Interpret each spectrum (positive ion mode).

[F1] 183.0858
57.034 8 C3H5O+
61.029 8 C2H5O2+
69.034 100 C4H5O+
71.050 3
83.050 31 C5H7O+
85.029 18 C4H5O2+ (loss of C2H10O4)
87.044 9 C4H7O2+ (loss of C2H8O4)
95.049 4
98.984 24
99.044 15 C5H7O2+ (loss of CH8O4)
104.107 8
105.033 14
111.044 17 C6H7O2+ (loss of H8O4)
113.964 23
129.054 9 C6H9O3+ (loss of 3 H2O)
141.958 3
147.065 11 C6H11O4+ (loss of 2 H2O)
165.091 10
What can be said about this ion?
Ion C6H15O6+, likely [M+H]+ of C6H14O6; structure open. Confidence 0.98. Observed at 9.1 min.
Chance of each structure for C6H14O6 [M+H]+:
- Mannitol, OCC(O)C(O)C(O)C(O)CO, p=0.25
- none of these, p=0.75

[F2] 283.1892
81.070 5 C6H9+
83.013 38 C4H3O2+
95.086 10 C7H11+
109.101 8 C8H13+
121.101 9 C9H13+
137.132 8 C10H17+
139.075 100 C8H11O2+
147.117 9 C11H15+
151.148 10 C11H19+
159.117 12
167.070 8 C9H11O3+
187.112 7 C13H15O+ (loss of C3H12O3)
191.107 11
201.127 4 C14H17O+ (loss of C2H10O3)
205.122 9 C13H17O2+ (loss of C3H10O2)
219.138 9 C14H19O2+ (loss of C2H8O2)
219.174 10 C15H23O+ (loss of CH2O2 + H2O)
247.168 17 C16H23O2+ (loss of 2 H2O)
Best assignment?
Ion C16H27O4+, likely [M+H]+ of C16H26O4; structure open. Confidence 0.94. Observed at 9.1 min.

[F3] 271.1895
69.070 8 C5H9+
81.070 51 C6H9+
83.086 15 C6H11+
95.086 44 C7H11+
97.065 8 C6H9O+
107.086 17 C8H11+
109.101 39 C8H13+
111.081 15 C7H11O+
119.086 23 C9H11+
121.101 8 C9H13+
123.117 8 C9H15+
133.101 24 C10H13+
135.117 38 C10H15+
149.132 7 C11H17+
175.147 100 C13H19+ (loss of C2H8O4)
193.158 50 C13H21O+ (loss of C2H6O3)
226.181 19
231.138 8
Which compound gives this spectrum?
Ion C15H27O4+, likely [M+H]+ of C15H26O4; structure open. Confidence 0.83. Observed at 9.1 min.

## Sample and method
Listed for the study as a whole: Bacteria, Fungi
Acquired on: Q Exactive Plus
This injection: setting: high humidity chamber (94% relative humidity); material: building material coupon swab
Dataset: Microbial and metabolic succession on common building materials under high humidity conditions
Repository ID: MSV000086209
